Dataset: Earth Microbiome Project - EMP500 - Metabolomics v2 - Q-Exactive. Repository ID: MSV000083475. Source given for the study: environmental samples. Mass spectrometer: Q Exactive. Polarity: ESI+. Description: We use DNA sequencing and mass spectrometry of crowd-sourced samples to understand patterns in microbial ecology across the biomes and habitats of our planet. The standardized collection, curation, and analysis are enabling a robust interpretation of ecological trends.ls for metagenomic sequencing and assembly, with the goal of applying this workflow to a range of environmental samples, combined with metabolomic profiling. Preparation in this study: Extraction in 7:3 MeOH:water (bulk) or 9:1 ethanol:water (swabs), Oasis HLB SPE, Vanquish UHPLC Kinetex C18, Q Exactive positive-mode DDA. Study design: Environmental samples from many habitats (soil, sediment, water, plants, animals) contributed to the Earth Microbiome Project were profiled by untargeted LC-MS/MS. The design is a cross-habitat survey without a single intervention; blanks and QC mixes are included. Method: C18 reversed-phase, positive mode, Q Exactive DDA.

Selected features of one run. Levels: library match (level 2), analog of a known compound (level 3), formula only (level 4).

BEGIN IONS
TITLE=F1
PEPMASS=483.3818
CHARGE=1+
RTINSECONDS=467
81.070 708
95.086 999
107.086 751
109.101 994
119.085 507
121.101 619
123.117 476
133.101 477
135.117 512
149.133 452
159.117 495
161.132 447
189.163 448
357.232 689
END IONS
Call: Ion C32H51O3+, likely [M+H]+ of C32H50O3; structure open. Estimated probability 0.90.
Annotated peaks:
- 81.070 C6H9+
- 95.086 C7H11+
- 107.086 C8H11+
- 109.101 C8H13+
- 119.085 C9H11+
- 149.133 C11H17+
- 189.163 C14H21+

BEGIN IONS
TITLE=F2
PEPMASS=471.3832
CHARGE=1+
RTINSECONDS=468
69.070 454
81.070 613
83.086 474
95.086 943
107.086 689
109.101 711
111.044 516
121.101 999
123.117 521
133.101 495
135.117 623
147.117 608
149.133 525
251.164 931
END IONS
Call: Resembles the [M+H-H2O]+ spectrum of Protopanaxadiol (CC(C)=CCCC(C)(O)C1CCC2(C)C1C(O)CC1C3(C)CCC(O)C(C)(C)C3CCC12C, m/z 443.3884); the precursor differs by +CO. Ion formula C31H51O3+. The link is tentative.
Annotated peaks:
- 69.070 C5H9+
- 81.070 C6H9+
- 83.086 C6H11+
- 95.086 C7H11+
- 107.086 C8H11+
- 109.101 C8H13+
- 149.133 C11H17+

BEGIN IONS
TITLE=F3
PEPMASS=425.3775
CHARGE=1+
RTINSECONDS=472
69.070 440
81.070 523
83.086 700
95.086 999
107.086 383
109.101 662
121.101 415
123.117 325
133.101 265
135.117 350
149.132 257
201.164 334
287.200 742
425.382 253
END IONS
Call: Composition C30H49O+; not identified further. Estimated probability 1.00.
Annotated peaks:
- 69.070 C5H9+
- 81.070 C6H9+
- 83.086 C6H11+
- 95.086 C7H11+
- 107.086 C8H11+
- 109.101 C8H13+
- 149.132 C11H17+
- 201.164 C15H21+
- 425.382 C30H49O+ (precursor)

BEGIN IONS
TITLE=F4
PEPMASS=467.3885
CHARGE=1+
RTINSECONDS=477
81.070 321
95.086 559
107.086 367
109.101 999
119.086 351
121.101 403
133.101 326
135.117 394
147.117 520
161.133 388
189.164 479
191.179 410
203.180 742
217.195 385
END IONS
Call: Composition C32H51O2+; not identified further. Estimated probability 1.00.
Annotated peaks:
- 81.070 C6H9+
- 95.086 C7H11+
- 107.086 C8H11+
- 109.101 C8H13+
- 119.086 C9H11+
- 189.164 C14H21+
- 191.179 C14H23+
- 203.180 C15H23+
- 217.195 C16H25+

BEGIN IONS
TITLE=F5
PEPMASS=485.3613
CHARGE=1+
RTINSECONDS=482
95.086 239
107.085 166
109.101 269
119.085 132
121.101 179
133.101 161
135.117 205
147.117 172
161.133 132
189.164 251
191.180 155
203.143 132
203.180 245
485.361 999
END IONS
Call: Composition C31H49O4+; not identified further. Estimated probability 1.00.
Annotated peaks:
- 95.086 C7H11+
- 107.085 C8H11+
- 109.101 C8H13+
- 119.085 C9H11+
- 189.164 C14H21+
- 191.180 C14H23+
- 203.143 C14H19O+
- 203.180 C15H23+
- 485.361 C31H49O4+ (precursor)

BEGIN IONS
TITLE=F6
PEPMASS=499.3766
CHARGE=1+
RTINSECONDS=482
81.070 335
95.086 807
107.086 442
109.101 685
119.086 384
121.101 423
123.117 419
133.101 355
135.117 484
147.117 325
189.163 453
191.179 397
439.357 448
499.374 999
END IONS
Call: Level 3: C32H50O4 | [M+H]+ | 2a-Acetoxy-3,22-stictandione or isomer | CC(=O)OC1CC2(C)C(CCC3(C)C2CCC2C4(C)CCC(C)(C)C(=O)C4CCC23C)C(C)(C)C1=O.
Annotated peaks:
- 81.070 C6H9+
- 95.086 C7H11+
- 107.086 C8H11+
- 109.101 C8H13+
- 119.086 C9H11+
- 189.163 C14H21+
- 191.179 C14H23+
- 439.357 C30H47O2+ (C2H4O2 lost)
- 499.374 C32H51O4+ (precursor)

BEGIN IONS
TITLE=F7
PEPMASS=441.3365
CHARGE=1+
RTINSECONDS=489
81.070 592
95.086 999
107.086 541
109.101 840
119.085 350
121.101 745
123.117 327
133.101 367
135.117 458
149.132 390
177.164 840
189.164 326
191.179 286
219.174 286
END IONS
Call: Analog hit: a known compound | C=C(C)C1CCC2(COC(C)=O)CCC3(C)C(CCC4C5(C)CCC(=O)C(C)(C)C5CCC43C)C12 | [M+H]+ | delta -42.0470 | -C3H6. Ion C29H45O3+, neutral C29H44O3. The scaffold is a hypothesis.
Annotated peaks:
- 81.070 C6H9+
- 95.086 C7H11+
- 107.086 C8H11+
- 109.101 C8H13+
- 119.085 C9H11+
- 149.132 C11H17+
- 177.164 C13H21+
- 189.164 C14H21+

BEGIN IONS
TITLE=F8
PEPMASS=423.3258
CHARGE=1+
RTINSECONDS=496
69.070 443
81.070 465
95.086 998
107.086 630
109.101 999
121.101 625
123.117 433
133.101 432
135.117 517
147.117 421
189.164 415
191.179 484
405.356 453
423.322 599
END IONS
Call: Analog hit: Trametenolic acid | CC(C)=CCCC(C(=O)O)C1CCC2(C)C3=C(CCC12C)C1(C)CCC(O)C(C)(C)C1CC3 | [M+H-H2O]+ | delta -16.0313 | -CH4. Ion formula C29H43O2+. The scaffold is a hypothesis.
Annotated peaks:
- 69.070 C5H9+
- 81.070 C6H9+
- 95.086 C7H11+
- 107.086 C8H11+
- 109.101 C8H13+
- 189.164 C14H21+
- 191.179 C14H23+
- 423.322 C29H43O2+ (precursor)
